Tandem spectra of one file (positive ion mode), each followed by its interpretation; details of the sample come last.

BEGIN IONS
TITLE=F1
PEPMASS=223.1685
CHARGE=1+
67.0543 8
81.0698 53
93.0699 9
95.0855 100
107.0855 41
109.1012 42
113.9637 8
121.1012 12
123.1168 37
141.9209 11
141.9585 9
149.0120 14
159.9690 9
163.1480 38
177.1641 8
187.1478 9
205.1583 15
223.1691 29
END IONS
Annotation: Composition C14H23O2+; not identified further. RT = 196 s.
Annotated peaks: 67.0543 C5H7+; 81.0698 C6H9+; 93.0699 C7H9+; 95.0855 C7H11+; 107.0855 C8H11+; 109.1012 C8H13+; 121.1012 C9H13+; 123.1168 C9H15+; 163.1480 C12H19+ (loss of C2H4O2); 177.1641 C13H21+ (loss of CH2O2); 187.1478 C14H19+ (loss of 2 H2O); 205.1583 C14H21O+ (loss of H2O); 223.1691 precursor

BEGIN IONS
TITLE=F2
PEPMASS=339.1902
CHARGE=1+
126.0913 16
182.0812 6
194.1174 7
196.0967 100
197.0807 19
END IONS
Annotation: Formula C17H26N2O5 ([M+H]+), rings plus double bonds: 6. No structure assigned. RT = 198 s.
Annotated peaks: 126.0913 C7H12NO+; 182.0812 C9H12NO3+; 194.1174 C11H16NO2+; 196.0967 C10H14NO3+; 197.0807 C10H13O4+

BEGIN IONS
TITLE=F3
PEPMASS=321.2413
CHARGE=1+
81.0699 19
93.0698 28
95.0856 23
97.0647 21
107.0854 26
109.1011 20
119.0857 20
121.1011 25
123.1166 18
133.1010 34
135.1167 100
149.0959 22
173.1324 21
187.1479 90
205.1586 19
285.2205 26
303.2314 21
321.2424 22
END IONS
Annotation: C20H33O3+ fits the precursor and fragments; [M+H]+ of C20H32O3. Structure not assigned. RT = 198 s.
Annotated peaks: 81.0699 C6H9+; 93.0698 C7H9+; 95.0856 C7H11+; 97.0647 C6H9O+; 107.0854 C8H11+; 109.1011 C8H13+; 119.0857 C9H11+; 121.1011 C9H13+; 123.1166 C9H15+; 133.1010 C10H13+; 135.1167 C10H15+; 149.0959 C10H13O+; 173.1324 C13H17+; 187.1479 C14H19+; 205.1586 C14H21O+; 285.2205 C20H29O+ (loss of 2 H2O); 303.2314 C20H31O2+ (loss of H2O); 321.2424 precursor

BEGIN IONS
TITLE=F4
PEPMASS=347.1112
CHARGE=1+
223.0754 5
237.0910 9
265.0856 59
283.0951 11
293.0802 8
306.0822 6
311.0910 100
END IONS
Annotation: Likely formula C18H18O7 ([M+H]+, ion C18H19O7+). RT = 200 s.
Structure candidates for C18H18O7 [M+H]+, most likely first: Icacenone, O=C1CC2C(CC3OC(=O)C4C3C23COC4(O)C(O)C3)c2occc21: 10%; O=C1OCC(C(O)c2ccc(O)c(O)c2)C1Cc1ccc(O)c(O)c1: 6%; O=C(O)CCCC1=C(CCCC(=O)O)C(=O)c2c(O)cccc2C1=O: 3%; not listed: 81%
Annotated peaks: 223.0754 C15H11O2+; 237.0910 C16H13O2+; 265.0856 C17H13O3+ (loss of CH6O4); 293.0802 C18H13O4+ (loss of 3 H2O); 311.0910 C18H15O5+ (loss of 2 H2O)

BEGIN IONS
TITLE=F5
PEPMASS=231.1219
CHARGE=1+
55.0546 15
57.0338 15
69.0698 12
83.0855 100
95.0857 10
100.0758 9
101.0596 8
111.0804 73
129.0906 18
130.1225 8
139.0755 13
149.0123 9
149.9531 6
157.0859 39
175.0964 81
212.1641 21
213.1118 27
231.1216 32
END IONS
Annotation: Composition C11H19O5+; not identified further. RT = 201 s.
Structure candidates for C11H18O5 [M+H]+, most likely first: 8-(oxiran-2-ylmethoxy)-8-oxooctanoic acid, O=C(O)CCCCCCC(=O)OCC1CO1: 24%; O=C1CCCCCCC(=O)OC(CO)CO1 (in silico): 3%; not listed: 73%
Annotated peaks: 55.0546 C4H7+; 57.0338 C3H5O+; 69.0698 C5H9+; 83.0855 C6H11+; 95.0857 C7H11+; 101.0596 C5H9O2+; 111.0804 C7H11O+; 129.0906 C7H13O2+; 139.0755 C8H11O2+ (loss of C3H8O3); 157.0859 C8H13O3+ (loss of C3H6O2); 175.0964 C8H15O4+ (loss of C3H4O); 213.1118 C11H17O4+ (loss of H2O); 231.1216 precursor

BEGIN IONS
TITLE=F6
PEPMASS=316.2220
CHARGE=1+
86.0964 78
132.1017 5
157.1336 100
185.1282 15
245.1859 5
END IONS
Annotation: Likely formula C15H29N3O4 ([M+H]+, ion C15H30N3O4+). RT = 201 s.
Structure candidates for C15H29N3O4 [M+H]+, most likely first: Ala-Ile-Ile, CCC(C)C(NC(=O)C(NC(=O)C(C)N)C(C)CC)C(=O)O: 8%; Ala-Ile-Leu, CCC(C)C(NC(=O)C(C)N)C(=O)NC(CC(C)C)C(=O)O: 6%; Ala-Leu-Ile, CCC(C)C(NC(=O)C(CC(C)C)NC(=O)C(C)N)C(=O)O: 5%; Ala-Leu-Leu, CC(C)CC(NC(=O)C(CC(C)C)NC(=O)C(C)N)C(=O)O: 3%; not listed: 78%
Annotated peaks: 86.0964 C5H12N+; 132.1017 C6H14NO2+; 157.1336 C8H17N2O+; 185.1282 C9H17N2O2+; 245.1859 C12H25N2O3+ (loss of C3H5NO)

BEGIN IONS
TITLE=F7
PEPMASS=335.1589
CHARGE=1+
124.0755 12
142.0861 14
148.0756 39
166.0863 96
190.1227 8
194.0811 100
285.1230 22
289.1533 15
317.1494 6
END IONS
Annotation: Composition C17H23N2O5+; not identified further. RT = 201 s.
Annotated peaks: 124.0755 C7H10NO+; 142.0861 C7H12NO2+; 148.0756 C9H10NO+; 166.0863 C9H12NO2+; 190.1227 C12H16NO+; 194.0811 C10H12NO3+; 285.1230 C16H17N2O3+ (loss of CH6O2); 317.1494 C17H21N2O4+ (loss of H2O)

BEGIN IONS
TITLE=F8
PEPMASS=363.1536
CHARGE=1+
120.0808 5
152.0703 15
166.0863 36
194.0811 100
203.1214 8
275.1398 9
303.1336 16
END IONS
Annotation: Ion formula probably C18H23N2O6+. RT = 201 s.
Annotated peaks: 120.0808 C8H10N+; 152.0703 C8H10NO2+; 166.0863 C9H12NO2+; 194.0811 C10H12NO3+; 275.1398 C15H19N2O3+ (loss of C3H4O3); 303.1336 C16H19N2O4+ (loss of C2H4O2)

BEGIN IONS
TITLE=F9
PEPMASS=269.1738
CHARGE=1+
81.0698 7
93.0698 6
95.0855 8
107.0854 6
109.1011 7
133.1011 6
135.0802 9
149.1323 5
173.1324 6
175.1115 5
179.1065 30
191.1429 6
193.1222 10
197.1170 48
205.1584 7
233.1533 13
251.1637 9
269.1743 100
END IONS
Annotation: Composition C15H25O4+; not identified further. RT = 202 s.
Annotated peaks: 81.0698 C6H9+; 93.0698 C7H9+; 95.0855 C7H11+; 107.0854 C8H11+; 109.1011 C8H13+; 133.1011 C10H13+; 135.0802 C9H11O+; 149.1323 C11H17+; 173.1324 C13H17+ (loss of C2H8O4); 175.1115 C12H15O+ (loss of C3H10O3); 179.1065 C11H15O2+ (loss of C4H10O2); 191.1429 C13H19O+ (loss of C2H6O3); 193.1222 C12H17O2+ (loss of C3H8O2); 197.1170 C11H17O3+ (loss of C4H8O); 205.1584 C14H21O+ (loss of CH2O2 + H2O); 233.1533 C15H21O2+ (loss of 2 H2O); 251.1637 C15H23O3+ (loss of H2O); 269.1743 precursor

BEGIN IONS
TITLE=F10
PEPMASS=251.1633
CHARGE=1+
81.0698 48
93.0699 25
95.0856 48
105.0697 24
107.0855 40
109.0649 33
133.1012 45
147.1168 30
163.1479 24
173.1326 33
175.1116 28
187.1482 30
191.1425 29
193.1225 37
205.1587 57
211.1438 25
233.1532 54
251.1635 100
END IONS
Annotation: Composition C15H23O3+; not identified further. RT = 203 s.
Annotated peaks: 81.0698 C6H9+; 93.0699 C7H9+; 95.0856 C7H11+; 105.0697 C8H9+; 107.0855 C8H11+; 109.0649 C7H9O+; 133.1012 C10H13+; 147.1168 C11H15+; 163.1479 C12H19+ (loss of C3H4O3); 173.1326 C13H17+ (loss of C2H6O3); 175.1116 C12H15O+ (loss of C3H8O2); 187.1482 C14H19+ (loss of CH2O2 + H2O); 191.1425 C13H19O+ (loss of C2H4O2); 193.1225 C12H17O2+ (loss of C3H6O); 205.1587 C14H21O+ (loss of CH2O2); 233.1532 C15H21O2+ (loss of H2O); 251.1635 precursor

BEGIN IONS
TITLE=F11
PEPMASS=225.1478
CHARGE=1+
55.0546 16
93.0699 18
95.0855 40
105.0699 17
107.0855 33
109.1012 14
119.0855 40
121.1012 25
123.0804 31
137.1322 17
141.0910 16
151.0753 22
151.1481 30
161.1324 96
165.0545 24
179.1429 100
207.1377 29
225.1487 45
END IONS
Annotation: Composition C13H21O3+; not identified further. RT = 205 s.
Annotated peaks: 55.0546 C4H7+; 93.0699 C7H9+; 95.0855 C7H11+; 105.0699 C8H9+; 107.0855 C8H11+; 109.1012 C8H13+; 119.0855 C9H11+; 121.1012 C9H13+; 123.0804 C8H11O+; 137.1322 C10H17+ (loss of C3H4O3); 141.0910 C8H13O2+ (loss of C5H8O); 151.0753 C9H11O2+ (loss of C4H10O); 151.1481 C11H19+ (loss of C2H2O3); 161.1324 C12H17+ (loss of CH2O2 + H2O); 179.1429 C12H19O+ (loss of CH2O2); 207.1377 C13H19O2+ (loss of H2O); 225.1487 precursor

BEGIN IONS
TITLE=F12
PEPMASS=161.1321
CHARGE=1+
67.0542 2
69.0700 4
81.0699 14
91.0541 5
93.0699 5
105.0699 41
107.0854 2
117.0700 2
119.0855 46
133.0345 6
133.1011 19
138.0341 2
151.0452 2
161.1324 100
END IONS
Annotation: Composition C12H17+; not identified further. RT = 206 s.
Annotated peaks: 67.0542 C5H7+ (loss of C7H10); 69.0700 C5H9+ (loss of C7H8); 81.0699 C6H9+ (loss of C6H8); 91.0541 C7H7+ (loss of C5H10); 93.0699 C7H9+ (loss of C5H8); 105.0699 C8H9+ (loss of C4H8); 107.0854 C8H11+ (loss of C4H6); 117.0700 C9H9+ (loss of C3H8); 119.0855 C9H11+ (loss of C3H6); 133.1011 C10H13+ (loss of C2H4); 161.1324 precursor

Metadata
Sample origin: Mandrillus sphinx
MS platform: Q Exactive
Sample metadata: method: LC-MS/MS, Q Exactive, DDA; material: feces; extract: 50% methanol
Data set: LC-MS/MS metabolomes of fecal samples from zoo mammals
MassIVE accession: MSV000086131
